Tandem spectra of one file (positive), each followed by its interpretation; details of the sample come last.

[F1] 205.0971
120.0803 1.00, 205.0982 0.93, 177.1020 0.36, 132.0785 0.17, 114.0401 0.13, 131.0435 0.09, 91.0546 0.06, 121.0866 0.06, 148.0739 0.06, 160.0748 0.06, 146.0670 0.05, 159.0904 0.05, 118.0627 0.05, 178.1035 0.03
The ion is C11H13N2O2+. May be an in-source fragment. Confidence 1.00. Observed at 1.4 min.
Peaks: 91.0546: C7H7+; 159.0904: C10H11N2+; 160.0748: C10H10NO+; 177.1020: C10H13N2O+; 205.0982: precursor

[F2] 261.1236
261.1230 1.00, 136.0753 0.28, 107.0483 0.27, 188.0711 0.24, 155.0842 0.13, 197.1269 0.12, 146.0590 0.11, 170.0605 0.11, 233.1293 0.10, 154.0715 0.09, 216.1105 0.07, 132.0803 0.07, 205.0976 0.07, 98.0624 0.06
cyclo(tyrosyl-prolyl), O=C1NC(Cc2ccc(O)cc2)C(=O)N2CCCC12 or a close isomer (C14H16N2O3, [M+H]+). Likely class: Carboxylic acids and derivatives. Confidence 0.93. Observed at 1.4 min.
Ranked candidates for C14H16N2O3 [M+H]+: cyclo(tyrosyl-prolyl), O=C1NC(Cc2ccc(O)cc2)C(=O)N2CCCC12 0.93; something else 0.07
Peaks: 107.0483: C7H7O+; 132.0803: C9H10N+; 136.0753: C8H10NO+; 146.0590: C9H8NO+; 155.0842: C12H11+; 170.0605: C11H8NO+; 188.0711: C11H10NO2+; 205.0976: C11H13N2O2+; 233.1293: C13H17N2O2+; 261.1230: precursor

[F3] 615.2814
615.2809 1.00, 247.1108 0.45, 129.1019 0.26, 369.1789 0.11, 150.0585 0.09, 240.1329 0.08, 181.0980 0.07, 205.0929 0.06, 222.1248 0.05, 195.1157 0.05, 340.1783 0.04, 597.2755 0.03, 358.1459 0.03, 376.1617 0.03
C26H43N6O9S+; most likely C26H42N6O9S as [M+H]+. No structure assigned. Confidence 0.91. Observed at 1.5 min.
Ranked candidates for C26H42N6O9S [M+H]+: CSCCC(NC(=O)C1CCCN1C(=O)C(CCC(=O)O)NC(=O)C(CCCCN)NC(=O)C1CCC(=O)N1)C(=O)O (in silico) 0.23; something else 0.77
Peaks: 129.1019: C6H13N2O+; 150.0585: C5H12NO2S+; 181.0980: C9H13N2O2+; 205.0929: C6H13N4O4+; 240.1329: C11H18N3O3+; 615.2809: precursor

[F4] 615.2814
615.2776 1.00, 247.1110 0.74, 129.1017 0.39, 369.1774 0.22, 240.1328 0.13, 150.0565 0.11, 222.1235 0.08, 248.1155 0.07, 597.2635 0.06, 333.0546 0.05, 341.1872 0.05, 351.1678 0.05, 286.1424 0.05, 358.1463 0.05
C26H43N6O9S+; most likely C26H42N6O9S as [M+H]+. No structure assigned. Confidence 0.91. Observed at 1.5 min.
Ranked candidates for C26H42N6O9S [M+H]+: CSCCC(NC(=O)C1CCCN1C(=O)C(CCC(=O)O)NC(=O)C(CCCCN)NC(=O)C1CCC(=O)N1)C(=O)O (in silico) 0.23; something else 0.77
Peaks: 129.1017: C6H13N2O+; 222.1235: C11H16N3O2+; 240.1328: C11H18N3O3+; 615.2776: precursor

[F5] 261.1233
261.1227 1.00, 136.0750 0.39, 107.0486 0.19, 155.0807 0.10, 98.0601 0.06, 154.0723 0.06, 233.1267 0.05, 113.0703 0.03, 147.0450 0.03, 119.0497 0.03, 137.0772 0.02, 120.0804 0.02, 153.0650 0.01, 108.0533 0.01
Formula C14H16N2O3, ion [M+H]+. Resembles cyclo(tyrosyl-prolyl) (Oc1ccc(CC2N=C(O)C3CCCN3C2=O)cc1) but not peak for peak; possibly an isomer. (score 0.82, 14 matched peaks). Observed at 1.5 min.
Peaks: 98.0601: C5H8NO+; 107.0486: C7H7O+; 113.0703: C5H9N2O+; 119.0497: C8H7O+; 136.0750: C8H10NO+; 153.0650: C7H9N2O2+; 154.0723: C7H10N2O2+•; 155.0807: C7H11N2O2+; 233.1267: C13H17N2O2+; 261.1227: precursor

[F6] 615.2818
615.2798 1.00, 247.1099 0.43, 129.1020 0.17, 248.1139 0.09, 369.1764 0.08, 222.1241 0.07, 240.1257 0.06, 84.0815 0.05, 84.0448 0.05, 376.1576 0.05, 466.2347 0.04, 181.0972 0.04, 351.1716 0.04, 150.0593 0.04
C26H43N6O9S+; most likely C26H42N6O9S as [M+H]+. No structure assigned. Confidence 0.92. Observed at 1.5 min.
Ranked candidates for C26H42N6O9S [M+H]+: CSCCC(NC(=O)C1CCCN1C(=O)C(CCC(=O)O)NC(=O)C(CCCCN)NC(=O)C1CCC(=O)N1)C(=O)O (in silico) 0.23; something else 0.77
Peaks: 84.0448: C4H6NO+; 84.0815: C5H10N+; 129.1020: C6H13N2O+; 181.0972: C9H13N2O2+; 222.1241: C11H16N3O2+; 351.1716: C18H27N2O3S+; 615.2798: precursor

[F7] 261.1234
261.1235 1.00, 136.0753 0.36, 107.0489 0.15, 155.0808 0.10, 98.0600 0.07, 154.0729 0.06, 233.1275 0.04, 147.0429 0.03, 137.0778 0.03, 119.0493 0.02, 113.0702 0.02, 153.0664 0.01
Tentative: cyclo(tyrosyl-prolyl) (C14H16N2O3, [M+H]+), O=C1C(Cc2ccc(O)cc2)N=C(O)C2CCCN12, or a close isomer. Observed at 1.5 min.
Peaks: 98.0600: C5H8NO+; 107.0489: C7H7O+; 113.0702: C5H9N2O+; 119.0493: C8H7O+; 136.0753: C8H10NO+; 147.0429: C9H7O2+; 153.0664: C7H9N2O2+; 154.0729: C7H10N2O2+•; 155.0808: C7H11N2O2+; 233.1275: C13H17N2O2+; 261.1235: precursor

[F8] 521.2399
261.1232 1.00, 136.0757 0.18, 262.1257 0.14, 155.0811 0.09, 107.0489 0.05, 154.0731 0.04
The ion is C28H33N4O6+. Confidence 1.00. Observed at 1.5 min.
Peaks: 107.0489: C7H7O+; 136.0757: C8H10NO+; 155.0811: C7H11N2O2+; 261.1232: C14H17N2O3+

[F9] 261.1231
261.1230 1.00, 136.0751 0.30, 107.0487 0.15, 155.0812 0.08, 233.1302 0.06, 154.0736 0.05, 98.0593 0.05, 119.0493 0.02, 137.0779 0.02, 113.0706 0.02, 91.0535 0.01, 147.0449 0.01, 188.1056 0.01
[M+H]+ of C14H16N2O3. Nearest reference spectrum cyclo(tyrosyl-prolyl), O=C1C(Cc2ccc(O)cc2)N=C(O)C2CCCN12; the fit is partial, so an isomer is as likely. Observed at 1.5 min.
Peaks: 91.0535: C7H7+; 98.0593: C5H8NO+; 107.0487: C7H7O+; 113.0706: C5H9N2O+; 119.0493: C8H7O+; 136.0751: C8H10NO+; 154.0736: C7H10N2O2+•; 155.0812: C7H11N2O2+; 188.1056: C12H14NO+; 261.1230: precursor

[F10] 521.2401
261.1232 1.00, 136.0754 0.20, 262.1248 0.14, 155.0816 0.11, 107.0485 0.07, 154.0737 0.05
The ion is C28H33N4O6+. Confidence 1.00. Observed at 1.5 min.
Peaks: 107.0485: C7H7O+; 136.0754: C8H10NO+; 155.0816: C7H11N2O2+; 261.1232: C14H17N2O3+

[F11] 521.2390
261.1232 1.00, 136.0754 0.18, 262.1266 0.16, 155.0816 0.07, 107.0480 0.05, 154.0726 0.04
The ion is C28H33N4O6+. Confidence 1.00. Observed at 1.5 min.
Peaks: 107.0480: C7H7O+; 136.0754: C8H10NO+; 155.0816: C7H11N2O2+; 261.1232: C14H17N2O3+

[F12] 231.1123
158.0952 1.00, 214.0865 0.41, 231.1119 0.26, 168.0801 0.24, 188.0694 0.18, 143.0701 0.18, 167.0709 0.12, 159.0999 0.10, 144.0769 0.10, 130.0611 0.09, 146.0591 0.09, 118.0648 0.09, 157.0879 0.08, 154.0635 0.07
Formula C13H14N2O2, ion [M+H]+. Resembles Tetrahydroharman-3-carboxylic acid (C1c2c([nH]c3ccccc23)C(C)NC1C(=O)O) but not peak for peak; possibly an isomer. Observed at 1.6 min.
Peaks: 118.0648: C8H8N+; 146.0591: C9H8NO+; 154.0635: C11H8N+; 158.0952: C11H12N+; 168.0801: C12H10N+; 188.0694: C11H10NO2+; 214.0865: C13H12NO2+; 231.1119: precursor

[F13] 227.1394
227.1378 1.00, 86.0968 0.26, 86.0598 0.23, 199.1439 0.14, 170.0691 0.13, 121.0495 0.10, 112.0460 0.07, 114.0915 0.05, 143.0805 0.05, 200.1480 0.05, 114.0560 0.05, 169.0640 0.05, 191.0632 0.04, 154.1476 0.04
The ion is C11H19N2O3+. Confidence 0.99. Observed at 1.7 min.
Ranked candidates for C11H18N2O3 [M+H]+: cyclo(L-Leu-L-4-Hyp), CC(C)CC1NC(=O)C2CC(O)CN2C1=O 0.31; something else 0.69
Peaks: 86.0598: C4H8NO+; 86.0968: C5H12N+; 114.0915: C6H12NO+; 143.0805: C6H11N2O2+; 170.0691: C7H10N2O3+•; 199.1439: C10H19N2O2+; 227.1378: precursor

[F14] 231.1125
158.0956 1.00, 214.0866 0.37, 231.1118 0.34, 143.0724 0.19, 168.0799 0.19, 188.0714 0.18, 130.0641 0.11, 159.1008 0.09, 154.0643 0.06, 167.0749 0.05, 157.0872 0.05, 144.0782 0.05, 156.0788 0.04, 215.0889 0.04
[M+H]+, C13H14N2O2, CC1NC(C(=O)O)Cc2c1[nH]c1ccccc21, Tetrahydroharman-3-carboxylic acid [level 2]. Observed at 1.7 min.
Peaks: 130.0641: C9H8N+ indolylmethyl (quinolinium); 143.0724: C10H9N+•; 154.0643: C11H8N+; 158.0956: C11H12N+; 168.0799: C12H10N+; 188.0714: C11H10NO2+; 214.0866: C13H12NO2+; 231.1118: precursor

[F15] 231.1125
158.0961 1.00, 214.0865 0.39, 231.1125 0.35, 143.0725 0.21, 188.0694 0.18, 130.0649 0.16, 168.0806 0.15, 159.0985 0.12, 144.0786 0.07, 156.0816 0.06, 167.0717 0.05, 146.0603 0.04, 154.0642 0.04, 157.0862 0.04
Tetrahydroharman-3-carboxylic acid, C13H14N2O2, [M+H]+, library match (level 2). SMILES CC1NC(C(=O)O)Cc2c1[nH]c1ccccc21. Observed at 1.7 min.
Peaks: 130.0649: C9H8N+ indolylmethyl (quinolinium); 143.0725: C10H9N+•; 146.0603: C9H8NO+; 154.0642: C11H8N+; 158.0961: C11H12N+; 168.0806: C12H10N+; 188.0694: C11H10NO2+; 214.0865: C13H12NO2+; 231.1125: precursor

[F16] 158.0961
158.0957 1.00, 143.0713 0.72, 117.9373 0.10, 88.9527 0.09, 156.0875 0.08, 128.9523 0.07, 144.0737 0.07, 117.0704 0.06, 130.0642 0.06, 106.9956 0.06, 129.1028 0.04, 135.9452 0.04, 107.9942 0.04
C11H12N+; most likely C11H11N as [M+H]+. No structure assigned. Confidence 0.96. Observed at 1.7 min.
Ranked candidates for C11H11N [M+H]+: 2,6-Dimethylquinoline, Cc1ccc2nc(C)ccc2c1 0.21; 2-ethyl-3-methylideneindole, C=C1C(CC)=Nc2ccccc21 0.05; 3-ethenyl-2-methyl-1H-indole, C=Cc1c(C)[nH]c2ccccc12 0.03; something else 0.71
Peaks: 117.0704: C9H9+; 130.0642: C9H8N+; 143.0713: C10H9N+•; 158.0957: precursor

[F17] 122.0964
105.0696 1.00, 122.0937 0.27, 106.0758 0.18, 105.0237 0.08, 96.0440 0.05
The ion is C8H12N+. Confidence 1.00. Observed at 1.8 min.
Peaks: 105.0696: C8H9+

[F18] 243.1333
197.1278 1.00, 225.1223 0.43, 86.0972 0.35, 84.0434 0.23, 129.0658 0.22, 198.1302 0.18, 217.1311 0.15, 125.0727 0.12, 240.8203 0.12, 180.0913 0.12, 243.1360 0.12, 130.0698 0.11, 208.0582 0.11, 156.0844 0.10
C11H19N2O4+; most likely C11H18N2O4 as [M+H]+. No structure assigned. Confidence 0.92. Observed at 1.9 min.
Ranked candidates for C11H18N2O4 [M+H]+: Pyroglutamylleucine, CC(C)CC(NC(=O)C1CCC(=O)N1)C(=O)O 0.31; PyroglutamylIsoleucine, CCC(C)C(NC(=O)C1CCC(=O)N1)C(=O)O 0.12; something else 0.57
Peaks: 84.0434: C4H6NO+; 86.0972: C5H12N+; 129.0658: C5H9N2O2+; 197.1278: C10H17N2O2+; 225.1223: C11H17N2O3+; 243.1360: precursor

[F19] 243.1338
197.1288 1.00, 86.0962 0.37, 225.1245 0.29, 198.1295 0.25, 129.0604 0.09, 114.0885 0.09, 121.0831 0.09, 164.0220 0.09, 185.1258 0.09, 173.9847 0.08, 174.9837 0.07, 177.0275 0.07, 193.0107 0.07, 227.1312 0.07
C11H19N2O4+; most likely C11H18N2O4 as [M+H]+. No structure assigned. Confidence 0.98. Observed at 1.9 min.
Ranked candidates for C11H18N2O4 [M+H]+: Pyroglutamylleucine, CC(C)CC(NC(=O)C1CCC(=O)N1)C(=O)O 0.37; PyroglutamylIsoleucine, CCC(C)C(NC(=O)C1CCC(=O)N1)C(=O)O 0.12; something else 0.51
Peaks: 86.0962: C5H12N+; 197.1288: C10H17N2O2+; 225.1245: C11H17N2O3+

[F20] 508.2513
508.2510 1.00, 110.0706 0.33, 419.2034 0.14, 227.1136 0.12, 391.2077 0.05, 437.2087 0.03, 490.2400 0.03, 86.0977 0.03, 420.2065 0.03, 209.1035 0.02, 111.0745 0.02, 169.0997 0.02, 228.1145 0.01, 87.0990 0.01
C22H34N7O7+; most likely C22H33N7O7 as [M+H]+. No structure assigned. Likely class: Polypeptides. Confidence 0.91. Observed at 2.1 min.
Ranked candidates for C22H33N7O7 [M+H]+: CCC(C)C(NC(=O)CNC(=O)C1CCC(=O)N1)C(=O)NC(Cc1cnc[nH]1)C(=O)NC(C)C(=O)O (in silico) 0.21; something else 0.79
Peaks: 110.0706: C5H8N3+; 169.0997: C13H13+; 209.1035: C9H13N4O2+; 391.2077: C18H27N6O4+; 419.2034: C19H27N6O5+; 490.2400: C22H32N7O6+; 508.2510: precursor

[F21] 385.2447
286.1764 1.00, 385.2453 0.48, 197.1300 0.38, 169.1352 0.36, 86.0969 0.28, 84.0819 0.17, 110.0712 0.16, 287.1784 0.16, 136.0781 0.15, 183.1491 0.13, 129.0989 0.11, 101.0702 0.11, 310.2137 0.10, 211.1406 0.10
C18H33N4O5+; most likely C18H32N4O5 as [M+H]+. No structure assigned. Confidence 0.92. Observed at 2.1 min.
Ranked candidates for C18H32N4O5 [M+H]+: CC(C)CC(NC(=O)C1CCCN1C(=O)C(N)C(C)C)C(=O)NCC(=O)O (in silico) 0.15; CCC(C)C(NC(=O)C1CCCN1C(=O)C(N)C(C)C)C(=O)NCC(=O)O (in silico) 0.04; something else 0.81
Peaks: 86.0969: C5H12N+; 101.0702: C4H9N2O+; 110.0712: C5H8N3+; 183.1491: C10H19N2O+; 211.1406: C6H19N4O4+; 286.1764: C13H24N3O4+; 385.2453: precursor

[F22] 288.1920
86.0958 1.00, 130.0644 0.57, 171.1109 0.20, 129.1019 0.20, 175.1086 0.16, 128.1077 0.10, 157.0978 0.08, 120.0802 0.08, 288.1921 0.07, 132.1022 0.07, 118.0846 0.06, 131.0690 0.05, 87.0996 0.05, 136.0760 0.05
C13H26N3O4+; most likely C13H25N3O4 as [M+H]+. No structure assigned. Confidence 0.94. Observed at 2.1 min.
Ranked candidates for C13H25N3O4 [M+H]+: Gly-Val-Leu, CC(C)CC(NC(=O)C(NC(=O)CN)C(C)C)C(=O)O 0.10; Gly-Leu-Val, CC(C)CC(NC(=O)CN)C(=O)NC(C(=O)O)C(C)C 0.08; Leu-Gly-Val, CC(C)CC(N)C(=O)NCC(=O)NC(C(=O)O)C(C)C 0.07; Gly-Ile-Val, CCC(C)C(NC(=O)CN)C(=O)NC(C(=O)O)C(C)C 0.06; Gly-Val-Ile, CCC(C)C(NC(=O)C(NC(=O)CN)C(C)C)C(=O)O 0.05; something else 0.64
Peaks: 86.0958: C5H12N+; 128.1077: C7H14NO+; 129.1019: C6H13N2O+; 130.0644: C9H8N+; 132.1022: C6H14NO2+; 136.0760: C8H10NO+; 157.0978: C7H13N2O2+; 175.1086: C10H13N3+•; 288.1921: precursor

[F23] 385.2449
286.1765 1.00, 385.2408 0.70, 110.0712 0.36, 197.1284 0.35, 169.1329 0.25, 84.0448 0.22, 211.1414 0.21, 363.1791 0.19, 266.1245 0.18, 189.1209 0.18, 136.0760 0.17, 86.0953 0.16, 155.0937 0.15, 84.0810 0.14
C18H33N4O5+; most likely C18H32N4O5 as [M+H]+. No structure assigned. Confidence 0.94. Observed at 2.1 min.
Ranked candidates for C18H32N4O5 [M+H]+: CC(C)CC(NC(=O)C1CCCN1C(=O)C(N)C(C)C)C(=O)NCC(=O)O (in silico) 0.15; CCC(C)C(NC(=O)C1CCCN1C(=O)C(N)C(C)C)C(=O)NCC(=O)O (in silico) 0.04; something else 0.81
Peaks: 84.0448: C4H6NO+; 84.0810: C5H10N+; 86.0953: C5H12N+; 110.0712: C5H8N3+; 136.0760: C8H10NO+; 169.1329: C9H17N2O+; 197.1284: C10H17N2O2+; 266.1245: C13H18N2O4+•; 286.1765: C13H24N3O4+; 385.2408: precursor

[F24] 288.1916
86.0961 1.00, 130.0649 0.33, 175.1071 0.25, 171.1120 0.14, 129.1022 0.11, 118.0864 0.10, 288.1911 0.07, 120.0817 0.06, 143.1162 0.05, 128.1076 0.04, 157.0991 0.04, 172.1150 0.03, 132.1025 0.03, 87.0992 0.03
C13H26N3O4+; most likely C13H25N3O4 as [M+H]+. No structure assigned. Confidence 0.95. Observed at 2.1 min.
Ranked candidates for C13H25N3O4 [M+H]+: Gly-Val-Leu, CC(C)CC(NC(=O)C(NC(=O)CN)C(C)C)C(=O)O 0.10; Gly-Leu-Val, CC(C)CC(NC(=O)CN)C(=O)NC(C(=O)O)C(C)C 0.08; Leu-Gly-Val, CC(C)CC(N)C(=O)NCC(=O)NC(C(=O)O)C(C)C 0.07; Gly-Ile-Val, CCC(C)C(NC(=O)CN)C(=O)NC(C(=O)O)C(C)C 0.06; Gly-Val-Ile, CCC(C)C(NC(=O)C(NC(=O)CN)C(C)C)C(=O)O 0.05; something else 0.64
Peaks: 86.0961: C5H12N+; 118.0864: C5H12NO2+; 128.1076: C7H14NO+; 129.1022: C6H13N2O+; 130.0649: C9H8N+; 171.1120: C8H15N2O2+; 175.1071: C7H15N2O3+; 288.1911: precursor

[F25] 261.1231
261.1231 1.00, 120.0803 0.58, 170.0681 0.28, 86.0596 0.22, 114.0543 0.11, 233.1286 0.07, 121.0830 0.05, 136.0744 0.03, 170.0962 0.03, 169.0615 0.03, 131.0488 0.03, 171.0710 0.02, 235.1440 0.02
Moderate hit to cyclo(Phe-4-Hyp), O=C1NC(Cc2ccccc2)C(=O)N2CC(O)CC12; C14H16N2O3 as [M+H]+. The formula is firmer than the structure. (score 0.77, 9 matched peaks). Observed at 2.3 min.
Peaks: 114.0543: C5H8NO2+; 131.0488: C9H7O+; 170.0681: C7H10N2O3+•; 233.1286: C13H17N2O2+; 261.1231: precursor

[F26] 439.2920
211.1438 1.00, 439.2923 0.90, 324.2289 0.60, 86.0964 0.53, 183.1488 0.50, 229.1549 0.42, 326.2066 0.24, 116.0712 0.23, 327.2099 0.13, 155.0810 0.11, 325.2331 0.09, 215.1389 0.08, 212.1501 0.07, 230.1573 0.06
C22H39N4O5+; most likely C22H38N4O5 as [M+H]+. No structure assigned. Confidence 0.95. Observed at 2.6 min.
Peaks: 86.0964: C5H12N+; 116.0712: C5H10NO2+; 155.0810: C7H11N2O2+; 183.1488: C10H19N2O+; 211.1438: C11H19N2O2+; 215.1389: C10H19N2O3+; 229.1549: C11H21N2O3+; 326.2066: C16H28N3O4+; 439.2923: precursor

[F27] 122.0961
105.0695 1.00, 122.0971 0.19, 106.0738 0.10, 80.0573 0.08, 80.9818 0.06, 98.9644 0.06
The ion is C8H12N+. Confidence 1.00. Observed at 3.1 min.
Peaks: 105.0695: C8H9+; 122.0971: precursor

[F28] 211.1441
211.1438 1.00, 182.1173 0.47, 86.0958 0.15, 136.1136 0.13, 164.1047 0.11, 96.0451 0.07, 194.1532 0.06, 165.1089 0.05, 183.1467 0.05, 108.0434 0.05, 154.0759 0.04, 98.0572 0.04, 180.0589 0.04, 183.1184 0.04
C11H19N2O2+; most likely C11H18N2O2 as [M+H]+. No structure assigned. Confidence 0.90. Observed at 3.1 min.
Peaks: 86.0958: C5H12N+; 96.0451: C5H6NO+; 108.0434: C6H6NO+; 182.1173: C10H16NO2+; 211.1438: precursor

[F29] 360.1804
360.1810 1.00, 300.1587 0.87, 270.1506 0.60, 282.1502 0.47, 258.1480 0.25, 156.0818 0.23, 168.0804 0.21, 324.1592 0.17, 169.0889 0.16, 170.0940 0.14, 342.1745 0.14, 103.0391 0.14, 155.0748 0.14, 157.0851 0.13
C20H26NO5+; most likely C20H25NO5 as [M+H]+. No structure assigned. Confidence 0.92. Observed at 3.2 min.
Peaks: 103.0391: C4H7O3+; 157.0851: C8H13O3+; 168.0804: C12H10N+; 169.0889: C12H11N+•; 258.1480: C16H20NO2+; 282.1502: C18H20NO2+; 300.1587: C18H22NO3+; 324.1592: C20H22NO3+; 360.1810: precursor

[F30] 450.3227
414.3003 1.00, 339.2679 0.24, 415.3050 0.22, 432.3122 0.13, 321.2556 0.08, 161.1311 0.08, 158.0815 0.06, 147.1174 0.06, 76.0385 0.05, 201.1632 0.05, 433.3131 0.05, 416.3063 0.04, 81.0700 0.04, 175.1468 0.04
Level 3: C26H43NO5 | [M+H]+ | Glycoursodeoxycholic acid or isomer | CC(CCC(=O)NCC(=O)O)C1CCC2C3C(O)CC4CC(O)CCC4(C)C3CCC12C The isomer glycodeoxycholic acid (CC(CCC(=O)NCC(=O)O)C1CCC2C3CCC4CC(O)CCC4(C)C3CC(O)C12C) fits about as well. Observed at 3.2 min.
Peaks: 147.1174: C11H15+; 158.0815: C7H12NO3+; 161.1311: C12H17+; 175.1468: C13H19+; 201.1632: C15H21+; 321.2556: C24H33+; 339.2679: C24H35O+; 414.3003: C26H40NO3+; 432.3122: C26H42NO4+

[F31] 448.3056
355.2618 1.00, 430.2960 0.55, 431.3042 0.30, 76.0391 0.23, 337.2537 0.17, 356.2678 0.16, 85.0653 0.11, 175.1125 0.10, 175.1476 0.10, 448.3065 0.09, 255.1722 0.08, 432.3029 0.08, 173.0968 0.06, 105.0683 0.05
The ion is C26H42NO5+. Confidence 0.99. Observed at 3.4 min.
Peaks: 76.0391: C2H6NO2+; 85.0653: C5H9O+; 173.0968: C12H13O+; 175.1125: C12H15O+; 175.1476: C13H19+; 255.1722: C18H23O+; 337.2537: C24H33O+; 355.2618: C24H35O2+; 430.2960: C26H40NO4+; 431.3042: C26H41NO4+•; 448.3065: precursor

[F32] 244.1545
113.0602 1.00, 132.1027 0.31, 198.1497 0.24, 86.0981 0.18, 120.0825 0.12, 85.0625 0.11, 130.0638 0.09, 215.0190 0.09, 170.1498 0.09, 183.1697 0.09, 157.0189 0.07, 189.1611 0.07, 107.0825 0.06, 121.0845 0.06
The ion is C12H22NO4+. Confidence 0.99. Observed at 3.4 min.
Peaks: 113.0602: C6H9O2+; 121.0845: C5H13O3+; 130.0638: C9H8N+; 132.1027: C6H14NO2+; 198.1497: C11H20NO2+

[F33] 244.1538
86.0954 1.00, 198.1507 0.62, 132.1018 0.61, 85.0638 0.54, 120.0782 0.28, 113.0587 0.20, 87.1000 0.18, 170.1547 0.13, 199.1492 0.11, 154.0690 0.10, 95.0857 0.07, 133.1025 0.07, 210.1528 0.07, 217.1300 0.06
The ion is C12H22NO4+. Confidence 1.00. Observed at 3.4 min.
Peaks: 85.0638: C5H9O+; 86.0954: C5H12N+; 95.0857: C7H11+; 113.0587: C6H9O2+; 132.1018: C6H14NO2+; 170.1547: C10H20NO+

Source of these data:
Study organism: Homo sapiens
Acquired on: maXis
Preparation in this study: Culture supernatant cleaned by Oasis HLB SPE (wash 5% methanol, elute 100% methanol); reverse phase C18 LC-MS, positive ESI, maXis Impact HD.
Sample metadata: strain: Propionibacterium acnes HL027PA1; method: C18 reverse phase, positive ESI, maXis Impact HD; medium: reinforced clostridial medium; extract: SPE, 100% methanol elution; material: culture supernatant; setting: anaerobic
Title: HMP cultures full set
